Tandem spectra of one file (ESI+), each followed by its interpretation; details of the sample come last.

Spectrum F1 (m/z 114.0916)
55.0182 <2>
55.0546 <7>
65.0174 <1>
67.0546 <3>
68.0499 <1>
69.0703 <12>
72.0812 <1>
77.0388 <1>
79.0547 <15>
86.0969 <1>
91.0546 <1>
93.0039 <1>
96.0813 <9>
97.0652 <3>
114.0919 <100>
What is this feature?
Composition C6H12NO+; not identified further. Estimated probability 1.00. Retention 1085 s. Collision energy 35.
Peaks: 114.0919 precursor | 97.0652 C6H9O+ (loss of NH3) | 96.0813 C6H10N+ (loss of H2O) | 86.0969 C5H12N+ (loss of CO) | 79.0547 C6H7+ (loss of H2O + NH3) | 72.0812 C4H10N+ (loss of C2H2O) | 69.0703 C5H9+ (loss of CH3NO) | 68.0499 C4H6N+ (loss of C2H6O) | 67.0546 C5H7+ (loss of CH5NO) | 55.0546 C4H7+ (loss of C2H5NO) | 55.0182 C3H3O+ (loss of C3H9N)

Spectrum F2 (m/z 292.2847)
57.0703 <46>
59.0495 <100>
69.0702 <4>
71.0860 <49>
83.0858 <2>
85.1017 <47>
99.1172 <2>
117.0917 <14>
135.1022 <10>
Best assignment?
C16H38NO3+; most likely C16H34O3 as [M+NH4]+. No structure assigned. Estimated probability 0.95. Retention 1085 s. Collision energy 35.
Peaks: 135.1022 C6H15O3+ | 117.0917 C6H13O2+ | 85.1017 C6H13+ | 71.0860 C5H11+ | 59.0495 C3H7O+ | 57.0703 C4H9+

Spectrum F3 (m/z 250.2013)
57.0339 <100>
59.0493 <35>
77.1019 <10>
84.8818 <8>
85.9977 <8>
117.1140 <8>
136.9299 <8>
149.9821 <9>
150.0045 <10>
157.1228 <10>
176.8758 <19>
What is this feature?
Composition C12H28NO4+; not identified further. This ion alone may not settle the call. Estimated probability 0.97. Retention 1086 s. Collision energy 35.
Peaks: 157.1228 C9H17O2+ (loss of C3H11NO2) | 59.0493 C3H7O+ | 57.0339 C3H5O+

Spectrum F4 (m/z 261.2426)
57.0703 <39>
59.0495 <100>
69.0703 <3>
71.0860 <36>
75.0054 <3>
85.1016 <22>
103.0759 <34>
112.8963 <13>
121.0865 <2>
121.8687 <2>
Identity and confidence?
C15H33O3+; most likely C15H32O3 as [M+H]+. No structure assigned. Likely class: Organooxygen compounds. Estimated probability 0.97. Retention 1087 s. Collision energy 35.
Structure candidates for C15H32O3 [M+H]+, most likely first: 1-[2-(2-methoxyethoxy)ethoxy]decane, CCCCCCCCCCOCCOCCOC (0.45) | other (0.55)
Peaks: 103.0759 C5H11O2+ | 85.1016 C6H13+ | 71.0860 C5H11+ | 59.0495 C3H7O+ | 57.0703 C4H9+

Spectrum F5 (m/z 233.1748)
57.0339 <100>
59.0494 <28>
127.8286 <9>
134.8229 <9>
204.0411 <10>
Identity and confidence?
Composition C12H25O4+; not identified further. Estimated probability 0.95. Retention 1087 s. Collision energy 35.
Peaks: 59.0494 C3H7O+ | 57.0339 C3H5O+

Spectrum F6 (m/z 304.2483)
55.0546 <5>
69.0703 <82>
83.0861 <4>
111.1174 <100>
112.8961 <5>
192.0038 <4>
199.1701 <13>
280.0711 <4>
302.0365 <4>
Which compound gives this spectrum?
Composition C16H34NO4+; not identified further. Likely class: Carboxylic acids and derivatives. Estimated probability 1.00. Retention 1087 s. Collision energy 35.
Peaks: 199.1701 C12H23O2+ | 111.1174 C8H15+ | 83.0861 C6H11+ | 69.0703 C5H9+ | 55.0546 C4H7+

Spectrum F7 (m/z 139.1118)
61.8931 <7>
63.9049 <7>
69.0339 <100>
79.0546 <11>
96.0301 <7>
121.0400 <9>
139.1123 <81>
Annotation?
Composition C9H15O+; not identified further. Estimated probability 1.00. Retention 1088 s. Collision energy 35.
Peaks: 139.1123 precursor | 79.0546 C6H7+ (loss of C3H8O) | 69.0339 C4H5O+ (loss of C5H10)

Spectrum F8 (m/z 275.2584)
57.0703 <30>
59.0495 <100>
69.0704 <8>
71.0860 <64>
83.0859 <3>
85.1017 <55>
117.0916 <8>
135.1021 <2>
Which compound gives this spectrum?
C16H35O3+; most likely C16H34O3 as [M+H]+. No structure assigned. Estimated probability 0.99. Retention 1090 s. Collision energy 35.
Structure candidates for C16H34O3 [M+H]+, most likely first: 1-(1-decoxypropan-2-yloxy)propan-2-ol, CCCCCCCCCCOCC(C)OCC(C)O (0.11) | CC(C)CCCC(C)CCOCC(C)OCC(C)O (in silico) (0.08) | other (0.81)
Peaks: 117.0916 C6H13O2+ | 85.1017 C6H13+ | 71.0860 C5H11+ | 69.0704 C5H9+ | 59.0495 C3H7O+ | 57.0703 C4H9+

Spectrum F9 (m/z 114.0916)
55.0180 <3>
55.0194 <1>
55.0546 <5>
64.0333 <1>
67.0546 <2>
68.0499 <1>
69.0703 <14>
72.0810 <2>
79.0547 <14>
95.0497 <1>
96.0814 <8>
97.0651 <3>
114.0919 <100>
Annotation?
Composition C6H12NO+; not identified further. Estimated probability 1.00. Retention 1090 s. Collision energy 35.
Peaks: 114.0919 precursor | 97.0651 C6H9O+ (loss of NH3) | 96.0814 C6H10N+ (loss of H2O) | 79.0547 C6H7+ (loss of H2O + NH3) | 72.0810 C4H10N+ (loss of C2H2O) | 69.0703 C5H9+ (loss of CH3NO) | 68.0499 C4H6N+ (loss of C2H6O) | 67.0546 C5H7+ (loss of CH5NO) | 55.0546 C4H7+ (loss of C2H5NO) | 55.0180 C3H3O+ (loss of C3H9N)

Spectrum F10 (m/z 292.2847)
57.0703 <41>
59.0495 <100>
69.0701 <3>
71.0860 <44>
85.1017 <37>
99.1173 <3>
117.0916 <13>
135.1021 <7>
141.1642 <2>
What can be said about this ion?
C16H38NO3+; most likely C16H34O3 as [M+NH4]+. No structure assigned. Estimated probability 0.95. Retention 1091 s. Collision energy 35.
Peaks: 135.1021 C6H15O3+ | 117.0916 C6H13O2+ | 85.1017 C6H13+ | 71.0860 C5H11+ | 59.0495 C3H7O+ | 57.0703 C4H9+

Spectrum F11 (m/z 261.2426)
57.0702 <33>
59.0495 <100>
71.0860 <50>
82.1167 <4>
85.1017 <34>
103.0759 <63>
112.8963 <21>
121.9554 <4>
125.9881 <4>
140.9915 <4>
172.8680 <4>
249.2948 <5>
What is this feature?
C15H33O3+; most likely C15H32O3 as [M+H]+. No structure assigned. Likely class: Organooxygen compounds. Estimated probability 0.97. Retention 1092 s. Collision energy 35.
Structure candidates for C15H32O3 [M+H]+, most likely first: 1-[2-(2-methoxyethoxy)ethoxy]decane, CCCCCCCCCCOCCOCCOC (0.45) | other (0.55)
Peaks: 103.0759 C5H11O2+ | 85.1017 C6H13+ | 71.0860 C5H11+ | 59.0495 C3H7O+ | 57.0702 C4H9+

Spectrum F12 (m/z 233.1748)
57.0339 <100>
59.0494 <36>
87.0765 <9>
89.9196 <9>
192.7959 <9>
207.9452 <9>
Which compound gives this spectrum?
Composition C12H25O4+; not identified further. Estimated probability 0.91. Retention 1092 s. Collision energy 35.
Structure candidates, most likely first: 3-[3-(3-prop-2-enoxypropoxy)propoxy]propan-1-ol, C=CCOCCCOCCCOCCCO as [M+H]+ (0.13) | Tetrapropylene glycol, CC(O)COC(C)COC(C)COC(C)CO as [M+H-H2O]+ (0.03) | other (0.84)
Peaks: 59.0494 C3H7O+ | 57.0339 C3H5O+

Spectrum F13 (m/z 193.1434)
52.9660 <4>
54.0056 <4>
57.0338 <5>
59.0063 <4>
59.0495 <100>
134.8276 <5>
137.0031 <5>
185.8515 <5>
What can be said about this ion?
Composition C9H21O4+; not identified further. Estimated probability 0.94. Retention 1093 s. Collision energy 35.
Structure candidates for C9H20O4 [M+H]+, most likely first: 2-[2-(2-hydroxypropoxy)propoxy]propan-1-ol, CC(O)COC(C)COC(C)CO (0.26) | CC(CO)OCCCOCCCO (in silico) (0.04) | other (0.70)
Peaks: 59.0495 C3H7O+ | 57.0338 C3H5O+

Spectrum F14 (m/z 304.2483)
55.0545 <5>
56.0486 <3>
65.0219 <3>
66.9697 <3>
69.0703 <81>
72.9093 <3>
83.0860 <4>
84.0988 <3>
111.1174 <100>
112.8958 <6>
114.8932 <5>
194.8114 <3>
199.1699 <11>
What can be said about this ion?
[M+NH4]+ of C16H30O4: 2,2,4-Trimethyl-1,3-pentadienol diisobutyrate, CC(C)C(=O)OCC(C)(C)C(OC(=O)C(C)C)C(C)C. Likely class: Carboxylic acids and derivatives. Estimated probability 0.91. Retention 1093 s. Collision energy 35.
Structure candidates for C16H30O4 [M+NH4]+, most likely first: 2,2,4-Trimethyl-1,3-pentadienol diisobutyrate, CC(C)C(=O)OCC(C)(C)C(OC(=O)C(C)C)C(C)C (0.91) | other (0.09)
Peaks: 199.1699 C12H23O2+ | 111.1174 C8H15+ | 83.0860 C6H11+ | 69.0703 C5H9+ | 55.0545 C4H7+

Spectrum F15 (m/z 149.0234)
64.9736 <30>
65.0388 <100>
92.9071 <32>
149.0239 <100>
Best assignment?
Composition C8H5O3+; not identified further. May be an in-source fragment. Estimated probability 0.98. Retention 1094 s. Collision energy 35.
Peaks: 149.0239 precursor | 65.0388 C5H5+ (loss of C3O3)

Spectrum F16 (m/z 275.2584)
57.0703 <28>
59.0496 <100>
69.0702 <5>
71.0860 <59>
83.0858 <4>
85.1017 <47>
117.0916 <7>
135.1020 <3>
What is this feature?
C16H35O3+; most likely C16H34O3 as [M+H]+. No structure assigned. Estimated probability 0.99. Retention 1095 s. Collision energy 35.
Structure candidates for C16H34O3 [M+H]+, most likely first: 1-(1-decoxypropan-2-yloxy)propan-2-ol, CCCCCCCCCCOCC(C)OCC(C)O (0.11) | CC(C)CCCC(C)CCOCC(C)OCC(C)O (in silico) (0.08) | other (0.81)
Peaks: 117.0916 C6H13O2+ | 85.1017 C6H13+ | 71.0860 C5H11+ | 69.0702 C5H9+ | 59.0496 C3H7O+ | 57.0703 C4H9+

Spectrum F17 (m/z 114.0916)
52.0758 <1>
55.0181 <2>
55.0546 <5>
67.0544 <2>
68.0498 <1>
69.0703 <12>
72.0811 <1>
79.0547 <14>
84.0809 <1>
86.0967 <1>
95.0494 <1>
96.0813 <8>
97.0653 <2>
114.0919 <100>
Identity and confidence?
Composition C6H12NO+; not identified further. Estimated probability 1.00. Retention 1096 s. Collision energy 35.
Peaks: 114.0919 precursor | 97.0653 C6H9O+ (loss of NH3) | 96.0813 C6H10N+ (loss of H2O) | 86.0967 C5H12N+ (loss of CO) | 84.0809 C5H10N+ (loss of CH2O) | 79.0547 C6H7+ (loss of H2O + NH3) | 72.0811 C4H10N+ (loss of C2H2O) | 69.0703 C5H9+ (loss of CH3NO) | 68.0498 C4H6N+ (loss of C2H6O) | 67.0544 C5H7+ (loss of CH5NO) | 55.0546 C4H7+ (loss of C2H5NO) | 55.0181 C3H3O+ (loss of C3H9N)

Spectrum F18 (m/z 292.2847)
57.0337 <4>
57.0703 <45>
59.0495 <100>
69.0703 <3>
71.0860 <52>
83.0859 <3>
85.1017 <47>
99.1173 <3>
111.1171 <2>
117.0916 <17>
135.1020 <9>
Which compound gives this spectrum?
C16H38NO3+; most likely C16H34O3 as [M+NH4]+. No structure assigned. Estimated probability 0.95. Retention 1096 s. Collision energy 35.
Peaks: 135.1020 C6H15O3+ | 117.0916 C6H13O2+ | 85.1017 C6H13+ | 71.0860 C5H11+ | 59.0495 C3H7O+ | 57.0703 C4H9+

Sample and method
Source: Vibrio cholerae
Instrument: Thermo Fusion Orbitrap
Study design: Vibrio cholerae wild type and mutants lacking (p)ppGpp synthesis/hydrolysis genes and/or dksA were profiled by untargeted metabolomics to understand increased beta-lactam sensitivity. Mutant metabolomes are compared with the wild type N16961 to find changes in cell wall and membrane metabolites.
Material: bacterial cells
Strain: N16961 background
Method: hilic pos
Run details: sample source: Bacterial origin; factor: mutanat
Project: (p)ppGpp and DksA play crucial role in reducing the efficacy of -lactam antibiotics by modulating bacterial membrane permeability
